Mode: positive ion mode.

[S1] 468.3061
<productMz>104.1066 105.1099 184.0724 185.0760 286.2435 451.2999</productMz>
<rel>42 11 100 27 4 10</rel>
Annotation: LPC 14:0, C22H46NO7P, [M+H]+; lysophosphatidylcholine by its class-specific fragments. Observed at 11.3 min.
Annotated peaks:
- m/z 104.1066 C5H14NO+
- m/z 184.0724 C5H15NO4P+

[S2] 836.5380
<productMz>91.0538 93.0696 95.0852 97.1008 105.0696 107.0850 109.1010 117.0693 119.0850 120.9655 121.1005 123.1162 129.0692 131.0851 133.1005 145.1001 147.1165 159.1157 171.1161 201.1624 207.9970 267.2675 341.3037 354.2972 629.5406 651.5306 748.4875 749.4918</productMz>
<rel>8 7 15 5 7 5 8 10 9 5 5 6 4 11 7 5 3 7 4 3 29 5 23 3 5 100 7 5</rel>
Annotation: [M+H]+ of PS 40:6, C46H78NO10P (rule-based lipid annotation). Observed at 10.8 min.
Annotated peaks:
- m/z 91.0538 C7H7+
- m/z 93.0696 C7H9+
- m/z 95.0852 C7H11+
- m/z 97.1008 C7H13+
- m/z 105.0696 C8H9+
- m/z 107.0850 C8H11+
- m/z 109.1010 C8H13+
- m/z 117.0693 C9H9+
- m/z 119.0850 C9H11+
- m/z 121.1005 C9H13+
- m/z 123.1162 C9H15+
- m/z 131.0851 C10H11+
- m/z 133.1005 C10H13+
- m/z 145.1001 C11H13+
- m/z 159.1157 C12H15+
- m/z 267.2675 C18H35O+
- m/z 341.3037 C21H41O3+
- m/z 748.4875 C42H71NO8P+

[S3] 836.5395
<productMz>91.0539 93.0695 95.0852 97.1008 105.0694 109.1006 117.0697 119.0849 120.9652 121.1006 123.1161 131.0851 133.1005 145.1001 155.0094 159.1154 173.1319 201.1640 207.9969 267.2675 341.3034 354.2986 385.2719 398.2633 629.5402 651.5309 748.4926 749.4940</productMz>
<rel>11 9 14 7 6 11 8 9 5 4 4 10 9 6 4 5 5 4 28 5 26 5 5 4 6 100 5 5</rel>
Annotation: Fragments are those of a phosphatidylserine. Mass fits PS 40:6, C46H78NO10P, as [M+H]+. Observed at 8.7 min.
Annotated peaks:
- m/z 91.0539 C7H7+
- m/z 93.0695 C7H9+
- m/z 95.0852 C7H11+
- m/z 97.1008 C7H13+
- m/z 105.0694 C8H9+
- m/z 109.1006 C8H13+
- m/z 117.0697 C9H9+
- m/z 119.0849 C9H11+
- m/z 121.1006 C9H13+
- m/z 123.1161 C9H15+
- m/z 131.0851 C10H11+
- m/z 133.1005 C10H13+
- m/z 145.1001 C11H13+
- m/z 155.0094 C3H8O5P+
- m/z 159.1154 C12H15+
- m/z 173.1319 C13H17+
- m/z 267.2675 C18H35O+
- m/z 341.3034 C21H41O3+
- m/z 354.2986 C21H40NO3+
- m/z 385.2719 C25H37O3+

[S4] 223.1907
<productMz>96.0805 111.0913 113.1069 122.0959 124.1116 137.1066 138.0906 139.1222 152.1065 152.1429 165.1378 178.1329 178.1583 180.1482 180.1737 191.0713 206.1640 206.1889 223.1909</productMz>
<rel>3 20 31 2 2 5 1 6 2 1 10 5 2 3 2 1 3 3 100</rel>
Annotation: Formula C12H22N4 ([M+H]+), rings plus double bonds: 4. No structure assigned. Observed at 0.2 min.
Annotated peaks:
- m/z 96.0805 C6H10N+
- m/z 111.0913 C6H11N2+
- m/z 113.1069 C6H13N2+
- m/z 122.0959 C8H12N+
- m/z 124.1116 C8H14N+
- m/z 137.1066 C8H13N2+
- m/z 139.1222 C8H15N2+
- m/z 165.1378 C10H17N2+
- m/z 178.1329 C10H16N3+
- m/z 180.1482 C10H18N3+
- m/z 206.1640 C12H20N3+
- m/z 223.1909 C12H23N4+ (precursor)

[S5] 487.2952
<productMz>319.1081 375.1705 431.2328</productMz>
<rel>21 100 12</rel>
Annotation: Ion C29H44O4P+, likely [M+H]+ of C29H43O4P; structure open. Estimated probability 0.94. Observed at 10.1 min.
Chance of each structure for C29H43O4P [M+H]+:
- 0.45 CC(C)(C)c1cc2c(c(C(C)(C)C)c1)OP(=O)(O)Oc1c(cc(C(C)(C)C)cc1C(C)(C)C)C2
- 0.04 CC(C)(C)c1ccc2c(C(C)(C)C)c1Cc1c(C(C)(C)C)ccc(c1C(C)(C)C)OP(=O)(O)O2
- 0.04 COP1(=O)Oc2c(cc(C(C)(C)C)cc2C(C)(C)C)-c2cc(C(C)(C)C)cc(C(C)(C)C)c2O1
- 0.04 CC(C)(C)c1cc2c(c(C(C)(C)C)c1)Cc1c(cc(C(C)(C)C)cc1C(C)(C)C)OP(=O)(O)O2
- 0.43 none of these
Annotated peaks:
- m/z 319.1081 C17H20O4P+
- m/z 375.1705 C21H28O4P+
- m/z 431.2328 C25H36O4P+

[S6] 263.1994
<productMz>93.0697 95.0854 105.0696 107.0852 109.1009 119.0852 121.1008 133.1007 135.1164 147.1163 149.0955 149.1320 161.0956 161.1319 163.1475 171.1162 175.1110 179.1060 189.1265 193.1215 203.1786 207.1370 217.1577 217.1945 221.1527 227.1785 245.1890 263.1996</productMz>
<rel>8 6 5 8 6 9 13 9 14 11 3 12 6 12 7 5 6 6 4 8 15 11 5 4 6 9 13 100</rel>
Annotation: Composition C17H27O2+; not identified further. Estimated probability 1.00. Observed at 6.6 min.
Annotated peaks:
- m/z 93.0697 C7H9+
- m/z 95.0854 C7H11+
- m/z 105.0696 C8H9+
- m/z 107.0852 C8H11+
- m/z 109.1009 C8H13+
- m/z 119.0852 C9H11+
- m/z 121.1008 C9H13+
- m/z 133.1007 C10H13+
- m/z 135.1164 C10H15+
- m/z 147.1163 C11H15+
- m/z 149.0955 C10H13O+
- m/z 149.1320 C11H17+
- m/z 161.0956 C11H13O+
- m/z 161.1319 C12H17+
- m/z 163.1475 C12H19+
- m/z 175.1110 C12H15O+
- m/z 179.1060 C11H15O2+
- m/z 189.1265 C13H17O+
- m/z 193.1215 C12H17O2+
- m/z 203.1786 C15H23+
- m/z 207.1370 C13H19O2+
- m/z 217.1577 C15H21O+
- m/z 217.1945 C16H25+
- m/z 221.1527 C14H21O2+
- m/z 227.1785 C17H23+
- m/z 245.1890 C17H25O+
- m/z 263.1996 C17H27O2+ (precursor)

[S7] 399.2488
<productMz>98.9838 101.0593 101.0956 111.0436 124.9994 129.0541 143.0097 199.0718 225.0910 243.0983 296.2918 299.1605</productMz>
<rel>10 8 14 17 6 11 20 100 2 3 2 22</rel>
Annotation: [M+H]+ of C18H39O7P. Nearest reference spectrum Tri(butoxyethyl)phosphate, CCCCOCCOP(=O)(OCCOCCCC)OCCOCCCC; the fit is partial, so an isomer is as likely. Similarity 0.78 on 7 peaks. Observed at 5.1 min.
Annotated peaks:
- m/z 98.9838 H4O4P+
- m/z 101.0956 C6H13O+
- m/z 124.9994 C2H6O4P+
- m/z 143.0097 C2H8O5P+
- m/z 199.0718 C6H16O5P+
- m/z 243.0983 C8H20O6P+
- m/z 299.1605 C12H28O6P+

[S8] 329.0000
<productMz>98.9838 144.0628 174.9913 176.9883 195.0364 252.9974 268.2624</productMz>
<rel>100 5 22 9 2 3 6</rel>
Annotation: Ion C10H14KN2O4S2+, likely [M+K]+ of C10H14N2O4S2; structure open. Estimated probability 1.00. Observed at 2.0 min.
Annotated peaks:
- m/z 98.9838 C2H4KO2+
- m/z 176.9883 C6H6KN2S+

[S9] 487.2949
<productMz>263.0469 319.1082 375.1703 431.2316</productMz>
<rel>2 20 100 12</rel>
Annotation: Ion C29H44O4P+, likely [M+H]+ of C29H43O4P; structure open. Estimated probability 0.93. Observed at 11.2 min.
Chance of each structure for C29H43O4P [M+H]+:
- 0.45 CC(C)(C)c1cc2c(c(C(C)(C)C)c1)OP(=O)(O)Oc1c(cc(C(C)(C)C)cc1C(C)(C)C)C2
- 0.04 CC(C)(C)c1ccc2c(C(C)(C)C)c1Cc1c(C(C)(C)C)ccc(c1C(C)(C)C)OP(=O)(O)O2
- 0.04 COP1(=O)Oc2c(cc(C(C)(C)C)cc2C(C)(C)C)-c2cc(C(C)(C)C)cc(C(C)(C)C)c2O1
- 0.04 CC(C)(C)c1cc2c(c(C(C)(C)C)c1)Cc1c(cc(C(C)(C)C)cc1C(C)(C)C)OP(=O)(O)O2
- 0.43 none of these
Annotated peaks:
- m/z 319.1082 C17H20O4P+
- m/z 375.1703 C21H28O4P+
- m/z 431.2316 C25H36O4P+

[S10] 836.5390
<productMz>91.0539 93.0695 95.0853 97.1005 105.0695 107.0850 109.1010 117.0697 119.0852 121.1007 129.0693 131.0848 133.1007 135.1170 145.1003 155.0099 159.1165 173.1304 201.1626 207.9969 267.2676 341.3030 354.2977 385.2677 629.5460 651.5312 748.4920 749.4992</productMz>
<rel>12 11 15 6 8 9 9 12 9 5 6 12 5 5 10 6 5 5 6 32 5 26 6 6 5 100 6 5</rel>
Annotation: Level 3: PS 40:6 | C46H78NO10P | [M+H]+. Sum composition; the individual chains are not resolved. Observed at 7.6 min.
Annotated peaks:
- m/z 91.0539 C7H7+
- m/z 93.0695 C7H9+
- m/z 95.0853 C7H11+
- m/z 97.1005 C7H13+
- m/z 105.0695 C8H9+
- m/z 107.0850 C8H11+
- m/z 109.1010 C8H13+
- m/z 117.0697 C9H9+
- m/z 119.0852 C9H11+
- m/z 121.1007 C9H13+
- m/z 129.0693 C10H9+
- m/z 131.0848 C10H11+
- m/z 133.1007 C10H13+
- m/z 135.1170 C10H15+
- m/z 145.1003 C11H13+
- m/z 155.0099 C3H8O5P+
- m/z 159.1165 C12H15+
- m/z 201.1626 C15H21+
- m/z 267.2676 C18H35O+
- m/z 341.3030 C21H41O3+
- m/z 354.2977 C21H40NO3+
- m/z 629.5460 C41H73O4+

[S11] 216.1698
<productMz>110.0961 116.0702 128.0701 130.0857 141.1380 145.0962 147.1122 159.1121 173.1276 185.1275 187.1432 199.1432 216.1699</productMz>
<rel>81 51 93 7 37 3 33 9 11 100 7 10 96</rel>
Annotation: Ion C10H22N3O2+, likely [M+H]+ of C10H21N3O2; structure open. Estimated probability 0.82. Observed at 3.7 min.
Annotated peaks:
- m/z 110.0961 C7H12N+
- m/z 116.0702 C5H10NO2+
- m/z 128.0701 C6H10NO2+
- m/z 130.0857 C6H12NO2+
- m/z 141.1380 C8H17N2+
- m/z 147.1122 C6H15N2O2+
- m/z 159.1121 C7H15N2O2+
- m/z 173.1276 C8H17N2O2+
- m/z 185.1275 C9H17N2O2+
- m/z 187.1432 C9H19N2O2+
- m/z 199.1432 C10H19N2O2+
- m/z 216.1699 C10H22N3O2+ (precursor)

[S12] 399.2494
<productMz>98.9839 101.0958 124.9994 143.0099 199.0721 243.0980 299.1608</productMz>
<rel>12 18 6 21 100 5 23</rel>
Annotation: Neutral formula C18H39O7P ([M+H]+); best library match Tri(butoxyethyl)phosphate, SMILES CCCCOCCOP(=O)(OCCOCCCC)OCCOCCCC. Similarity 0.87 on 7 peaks. Observed at 3.3 min.
Annotated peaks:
- m/z 98.9839 H4O4P+
- m/z 101.0958 C6H13O+ from *CCOCCCC
- m/z 124.9994 C2H6O4P+
- m/z 143.0099 C2H8O5P+
- m/z 199.0721 C6H16O5P+
- m/z 243.0980 C8H20O6P+
- m/z 299.1608 C12H28O6P+ from *OP(=O)(OCCOCCCC)OCCOCCCC

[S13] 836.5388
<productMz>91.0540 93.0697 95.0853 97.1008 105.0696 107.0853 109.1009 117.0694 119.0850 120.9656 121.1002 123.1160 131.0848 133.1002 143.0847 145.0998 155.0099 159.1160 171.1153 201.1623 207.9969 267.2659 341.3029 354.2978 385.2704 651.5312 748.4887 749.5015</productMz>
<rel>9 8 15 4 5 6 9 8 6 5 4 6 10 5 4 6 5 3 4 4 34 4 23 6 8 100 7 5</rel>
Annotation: Fragments are those of a phosphatidylserine. Mass fits PS 40:6, C46H78NO10P, as [M+H]+. Only the total of carbons and double bonds is known. Observed at 12.3 min.
Annotated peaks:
- m/z 91.0540 C7H7+
- m/z 93.0697 C7H9+
- m/z 95.0853 C7H11+
- m/z 97.1008 C7H13+
- m/z 105.0696 C8H9+
- m/z 107.0853 C8H11+
- m/z 109.1009 C8H13+
- m/z 117.0694 C9H9+
- m/z 119.0850 C9H11+
- m/z 121.1002 C9H13+
- m/z 123.1160 C9H15+
- m/z 131.0848 C10H11+
- m/z 133.1002 C10H13+
- m/z 145.0998 C11H13+
- m/z 155.0099 C3H8O5P+
- m/z 341.3029 C21H41O3+
- m/z 354.2978 C21H40NO3+
- m/z 385.2704 C18H42O6P+
- m/z 748.4887 C42H71NO8P+

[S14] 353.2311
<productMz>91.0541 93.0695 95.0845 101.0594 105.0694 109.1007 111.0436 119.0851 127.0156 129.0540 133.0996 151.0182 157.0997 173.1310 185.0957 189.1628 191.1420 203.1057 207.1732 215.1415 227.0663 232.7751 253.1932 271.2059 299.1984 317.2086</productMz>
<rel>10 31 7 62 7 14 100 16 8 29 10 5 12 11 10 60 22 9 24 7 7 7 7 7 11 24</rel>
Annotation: Ion formula probably C20H33O5+. Estimated probability 0.69. Observed at 3.8 min.
Annotated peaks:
- m/z 91.0541 C7H7+
- m/z 93.0695 C7H9+
- m/z 95.0845 C7H11+
- m/z 101.0594 C5H9O2+
- m/z 105.0694 C8H9+
- m/z 109.1007 C8H13+
- m/z 111.0436 C6H7O2+
- m/z 119.0851 C9H11+
- m/z 129.0540 C6H9O3+
- m/z 157.0997 C12H13+
- m/z 173.1310 C13H17+
- m/z 185.0957 C13H13O+
- m/z 189.1628 C14H21+
- m/z 191.1420 C13H19O+
- m/z 207.1732 C14H23O+
- m/z 253.1932 C19H25+
- m/z 299.1984 C20H27O2+
- m/z 317.2086 C20H29O3+

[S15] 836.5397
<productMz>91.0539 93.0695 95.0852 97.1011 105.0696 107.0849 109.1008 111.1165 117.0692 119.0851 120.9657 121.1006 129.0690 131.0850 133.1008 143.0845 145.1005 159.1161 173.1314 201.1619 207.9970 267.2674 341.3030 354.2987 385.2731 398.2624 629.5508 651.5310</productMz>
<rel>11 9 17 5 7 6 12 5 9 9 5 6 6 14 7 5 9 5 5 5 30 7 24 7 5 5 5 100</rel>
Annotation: Fragments are those of a phosphatidylserine. Mass fits PS 40:6, C46H78NO10P, as [M+H]+. Only the total of carbons and double bonds is known. Observed at 6.6 min.
Annotated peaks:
- m/z 91.0539 C7H7+
- m/z 93.0695 C7H9+
- m/z 95.0852 C7H11+
- m/z 97.1011 C7H13+
- m/z 105.0696 C8H9+
- m/z 107.0849 C8H11+
- m/z 109.1008 C8H13+
- m/z 111.1165 C8H15+
- m/z 117.0692 C9H9+
- m/z 119.0851 C9H11+
- m/z 121.1006 C9H13+
- m/z 129.0690 C10H9+
- m/z 131.0850 C10H11+
- m/z 133.1008 C10H13+
- m/z 143.0845 C11H11+
- m/z 145.1005 C11H13+
- m/z 159.1161 C12H15+
- m/z 173.1314 C13H17+
- m/z 267.2674 C18H35O+
- m/z 341.3030 C21H41O3+
- m/z 354.2987 C21H40NO3+
- m/z 385.2731 C25H37O3+

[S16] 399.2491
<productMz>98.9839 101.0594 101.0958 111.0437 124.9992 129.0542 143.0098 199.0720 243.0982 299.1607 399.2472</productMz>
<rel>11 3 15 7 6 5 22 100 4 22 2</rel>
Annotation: C18H39O7P, [M+H]+: Tri(butoxyethyl)phosphate or an isomer (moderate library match). CCCCOCCOP(=O)(OCCOCCCC)OCCOCCCC. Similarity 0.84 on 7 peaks. Observed at 9.3 min.
Annotated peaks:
- m/z 98.9839 H4O4P+
- m/z 101.0958 C6H13O+
- m/z 124.9992 C2H6O4P+
- m/z 143.0098 C2H8O5P+
- m/z 199.0720 C6H16O5P+
- m/z 243.0982 C8H20O6P+
- m/z 299.1607 C12H28O6P+
- m/z 399.2472 C18H40O7P+ (precursor)

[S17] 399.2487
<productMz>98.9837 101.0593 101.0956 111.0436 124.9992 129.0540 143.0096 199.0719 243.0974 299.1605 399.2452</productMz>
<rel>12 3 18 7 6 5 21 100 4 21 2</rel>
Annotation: C18H39O7P, [M+H]+: Tri(butoxyethyl)phosphate or an isomer (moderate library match). CCCCOCCOP(=O)(OCCOCCCC)OCCOCCCC. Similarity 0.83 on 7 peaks. Observed at 10.4 min.
Annotated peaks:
- m/z 98.9837 H4O4P+
- m/z 101.0956 C6H13O+
- m/z 124.9992 C2H6O4P+
- m/z 143.0096 C2H8O5P+
- m/z 199.0719 C6H16O5P+
- m/z 243.0974 C8H20O6P+
- m/z 299.1605 C12H28O6P+
- m/z 399.2452 C18H40O7P+ (precursor)

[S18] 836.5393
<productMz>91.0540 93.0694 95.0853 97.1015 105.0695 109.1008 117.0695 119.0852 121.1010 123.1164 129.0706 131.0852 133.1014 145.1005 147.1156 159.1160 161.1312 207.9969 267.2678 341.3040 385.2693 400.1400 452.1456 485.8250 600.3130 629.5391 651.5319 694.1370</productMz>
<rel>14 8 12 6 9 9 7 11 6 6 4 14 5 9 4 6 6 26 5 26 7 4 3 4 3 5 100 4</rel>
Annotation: Level 3: PS 40:6 | C46H78NO10P | [M+H]+. Observed at 5.5 min.
Annotated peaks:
- m/z 91.0540 C7H7+
- m/z 93.0694 C7H9+
- m/z 95.0853 C7H11+
- m/z 97.1015 C7H13+
- m/z 105.0695 C8H9+
- m/z 109.1008 C8H13+
- m/z 117.0695 C9H9+
- m/z 119.0852 C9H11+
- m/z 121.1010 C9H13+
- m/z 123.1164 C9H15+
- m/z 131.0852 C10H11+
- m/z 133.1014 C10H13+
- m/z 145.1005 C11H13+
- m/z 159.1160 C12H15+
- m/z 161.1312 C12H17+
- m/z 267.2678 C18H35O+
- m/z 341.3040 C21H41O3+
- m/z 385.2693 C18H42O6P+

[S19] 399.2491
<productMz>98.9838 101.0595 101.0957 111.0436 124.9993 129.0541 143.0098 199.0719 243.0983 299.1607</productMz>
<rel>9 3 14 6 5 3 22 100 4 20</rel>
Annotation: Formula C18H39O7P, ion [M+H]+. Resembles Tri(butoxyethyl)phosphate (CCCCOCCOP(=O)(OCCOCCCC)OCCOCCCC) but not peak for peak; possibly an isomer. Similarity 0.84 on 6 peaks. Observed at 8.2 min.
Annotated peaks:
- m/z 124.9993 C2H6O4P+
- m/z 143.0098 C2H8O5P+
- m/z 199.0719 C6H16O5P+
- m/z 243.0983 C8H20O6P+
- m/z 299.1607 C12H28O6P+

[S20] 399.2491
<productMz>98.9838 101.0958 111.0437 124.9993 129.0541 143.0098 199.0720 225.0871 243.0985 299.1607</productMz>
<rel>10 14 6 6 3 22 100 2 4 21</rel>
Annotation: C18H39O7P, [M+H]+: Tri(butoxyethyl)phosphate or an isomer (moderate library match). CCCCOCCOP(=O)(OCCOCCCC)OCCOCCCC. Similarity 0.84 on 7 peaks. Observed at 11.4 min.
Annotated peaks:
- m/z 98.9838 H4O4P+
- m/z 101.0958 C6H13O+
- m/z 124.9993 C2H6O4P+
- m/z 143.0098 C2H8O5P+
- m/z 199.0720 C6H16O5P+
- m/z 225.0871 C8H18O5P+
- m/z 243.0985 C8H20O6P+
- m/z 299.1607 C12H28O6P+

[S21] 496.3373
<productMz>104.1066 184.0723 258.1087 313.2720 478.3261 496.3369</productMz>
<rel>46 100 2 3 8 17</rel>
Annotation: LPC 16:0, C24H50NO7P, [M+H]+; lysophosphatidylcholine by its class-specific fragments. The spectrum gives chain length, not branching or attachment site. Observed at 3.2 min.
Annotated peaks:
- m/z 104.1066 C5H14NO+
- m/z 184.0723 C5H15NO4P+
- m/z 478.3261 C24H49NO6P+
- m/z 496.3369 C24H51NO7P+ (precursor)

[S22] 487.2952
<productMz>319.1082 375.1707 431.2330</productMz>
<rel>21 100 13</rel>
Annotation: Ion C29H44O4P+, likely [M+H]+ of C29H43O4P; structure open. Estimated probability 0.94. Observed at 12.2 min.
Chance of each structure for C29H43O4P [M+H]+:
- 0.45 CC(C)(C)c1cc2c(c(C(C)(C)C)c1)OP(=O)(O)Oc1c(cc(C(C)(C)C)cc1C(C)(C)C)C2
- 0.04 CC(C)(C)c1ccc2c(C(C)(C)C)c1Cc1c(C(C)(C)C)ccc(c1C(C)(C)C)OP(=O)(O)O2
- 0.04 COP1(=O)Oc2c(cc(C(C)(C)C)cc2C(C)(C)C)-c2cc(C(C)(C)C)cc(C(C)(C)C)c2O1
- 0.04 CC(C)(C)c1cc2c(c(C(C)(C)C)c1)Cc1c(cc(C(C)(C)C)cc1C(C)(C)C)OP(=O)(O)O2
- 0.43 none of these
Annotated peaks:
- m/z 319.1082 C17H20O4P+
- m/z 375.1707 C21H28O4P+
- m/z 431.2330 C25H36O4P+

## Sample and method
Species: Mus musculus
Acquired on: LTQ Orbitrap Velos
Sample: time: 7 days; method: lipidomics LC-MS/MS positive mode, LTQ Orbitrap Velos; material: lung
Dataset: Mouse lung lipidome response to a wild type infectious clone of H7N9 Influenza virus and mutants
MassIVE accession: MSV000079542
